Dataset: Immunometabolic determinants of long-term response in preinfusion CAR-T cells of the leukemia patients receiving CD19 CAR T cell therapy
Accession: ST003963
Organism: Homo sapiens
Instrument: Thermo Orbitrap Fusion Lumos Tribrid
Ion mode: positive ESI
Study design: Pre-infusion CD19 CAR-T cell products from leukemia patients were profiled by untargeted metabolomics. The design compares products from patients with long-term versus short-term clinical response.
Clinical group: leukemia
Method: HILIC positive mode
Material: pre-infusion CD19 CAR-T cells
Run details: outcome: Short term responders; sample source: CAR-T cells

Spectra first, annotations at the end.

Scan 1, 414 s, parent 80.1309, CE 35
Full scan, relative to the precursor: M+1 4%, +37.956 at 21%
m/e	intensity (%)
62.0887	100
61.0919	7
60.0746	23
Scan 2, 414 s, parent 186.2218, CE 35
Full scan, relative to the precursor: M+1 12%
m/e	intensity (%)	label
186.2221	100	C12H28N+ precursor
130.1592	20	C8H20N+ (C4H8 lost)
128.1435	1	C8H18N+ (C4H10 lost)
106.0653	1
104.9924	1
99.9447	1
83.8861	1
80.8829	1
74.0964	5	C4H12N+
57.0699	7	C4H9+
Scan 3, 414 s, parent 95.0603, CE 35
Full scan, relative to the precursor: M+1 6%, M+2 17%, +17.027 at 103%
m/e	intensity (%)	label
95.0603	100	C5H7N2+ precursor
86.0260	2
78.0337	5	C5H4N+ (NH3 lost)
72.0530	1
68.0494	17	C4H6N+ (HCN lost)
67.0542	6
62.9320	2
55.0542	3	C4H7+ (CN2 lost)
54.0338	9	C3H4N+ (C2H3N lost)
Scan 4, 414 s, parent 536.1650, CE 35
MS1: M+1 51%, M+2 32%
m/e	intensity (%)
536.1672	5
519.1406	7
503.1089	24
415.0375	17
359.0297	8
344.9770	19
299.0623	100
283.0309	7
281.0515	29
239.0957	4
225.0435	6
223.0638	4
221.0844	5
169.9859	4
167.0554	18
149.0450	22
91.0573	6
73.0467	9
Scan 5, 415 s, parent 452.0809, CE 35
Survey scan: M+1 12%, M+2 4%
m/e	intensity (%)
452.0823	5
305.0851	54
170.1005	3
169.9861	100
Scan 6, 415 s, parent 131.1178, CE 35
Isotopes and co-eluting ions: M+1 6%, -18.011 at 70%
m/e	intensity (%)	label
131.1179	100	C6H15N2O+ precursor
129.1023	3
113.1073	3	C6H13N2+ (H2O lost)
113.0708	1
88.0756	16	C4H10NO+ (C2H5N lost)
87.0917	2
86.0600	1
85.0759	2
84.0807	4	C5H10N+ (CH5NO lost)
84.0682	2
74.0599	1
70.0650	10	C4H8N+ (C2H7NO lost)
58.0651	2	C3H8N+ (C3H7NO lost)
56.0494	3	C3H6N+ (C3H9NO lost)
Scan 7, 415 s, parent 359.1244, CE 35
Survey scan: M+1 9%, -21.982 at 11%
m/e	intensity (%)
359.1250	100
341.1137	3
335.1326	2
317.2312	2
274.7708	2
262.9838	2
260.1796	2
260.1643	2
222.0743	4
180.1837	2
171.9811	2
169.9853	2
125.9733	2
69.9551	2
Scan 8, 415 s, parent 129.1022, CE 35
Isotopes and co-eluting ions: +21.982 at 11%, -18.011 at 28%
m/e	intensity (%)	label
129.1022	85	C6H13N2O+ precursor
112.0759	6	C6H10NO+ (NH3 lost)
111.0918	10	C6H11N2+ (H2O lost)
107.0441	4
101.1073	100	C5H13N2+ (CO lost)
100.0756	9	C5H10NO+ (CH3N lost)
99.0917	6	C5H11N2+ (CH2O lost)
87.0916	40	C4H11N2+ (C2H2O lost)
86.0600	13	C4H8NO+ (C2H5N lost)
84.0806	5	C5H10N+ (CH3NO lost)
84.0682	9
84.0442	5	C4H6NO+ (C2H7N lost)
83.0604	7	C4H7N2+ (C2H6O lost)
70.0651	6	C4H8N+ (C2H5NO lost)
62.9817	6
59.0603	13	C2H7N2+ (C4H6O lost)
58.0651	31	C3H8N+ (C3H5NO lost)
56.0495	9	C3H6N+ (C3H7NO lost)
Scan 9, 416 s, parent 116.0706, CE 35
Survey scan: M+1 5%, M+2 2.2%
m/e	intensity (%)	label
95.0492	6
72.0808	10	C4H10N+ (CO2 lost)
70.0652	4	C4H8N+ (CH2O2 lost)
59.0730	65
58.0651	100	C3H8N+ (C2H2O2 lost)
Scan 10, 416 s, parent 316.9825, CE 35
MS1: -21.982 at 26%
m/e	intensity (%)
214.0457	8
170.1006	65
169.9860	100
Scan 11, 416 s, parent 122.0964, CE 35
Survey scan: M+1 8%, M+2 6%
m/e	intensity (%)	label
122.0964	100	C8H12N+ precursor
107.0728	4	C7H9N+•
106.0652	2	C7H8N+ (CH4 lost)
105.0698	1	C8H9+ (NH3 lost)
104.0705	1
95.0603	1
95.0490	2
94.0651	1	C6H8N+ (C2H4 lost)
93.0572	1
82.0708	1
81.0697	2	C6H9+ (C2H3N lost)
81.0447	1
80.9477	2
79.0541	7	C6H7+ (C2H5N lost)
77.0386	1	C6H5+ (C2H7N lost)
65.0386	1	C5H5+ (C3H7N lost)
53.0386	1	C4H5+ (C4H7N lost)
Scan 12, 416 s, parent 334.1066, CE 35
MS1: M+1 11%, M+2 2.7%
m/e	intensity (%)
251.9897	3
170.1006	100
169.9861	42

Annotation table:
1 (80.1309): No confident match or formula.
2 (186.2218): Ion formula C12H28N+; adduct and structure open.
3 (95.0603): Ion formula C5H7N2+; adduct and structure open. (p = 1.00)
4 (536.1650): No confident match or formula.
5 (452.0809): No annotation.
6 (131.1178): [M+H]+ of C6H14N2O. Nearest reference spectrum 1-Piperazineethanol, OCCN1CCNCC1; the fit is partial, so an isomer is as likely.
7 (359.1244): Unassigned.
8 (129.1022): C6H13N2O+; most likely C6H12N2O as [M+H]+. No structure assigned.
Ranked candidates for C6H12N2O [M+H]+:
4-methylpiperazine-1-carbaldehyde, CN1CCN(C=O)CC1, p=35%
1-Acetylpiperazine, CC(=O)N1CCNCC1, p=4%
something else, p=61%
9 (116.0706): Ion formula C5H10NO2+; adduct and structure open.
10 (316.9825): Unassigned.
11 (122.0964): C8H12N+; most likely C8H11N as [M+H]+. No structure assigned.
Ranked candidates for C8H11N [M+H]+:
2,4,6-Trimethylpyridine, Cc1cc(C)nc(C)c1, p=40%
2,3,6-trimethylpyridine, Cc1ccc(C)c(C)n1, p=6%
something else, p=54%
12 (334.1066): Unassigned.
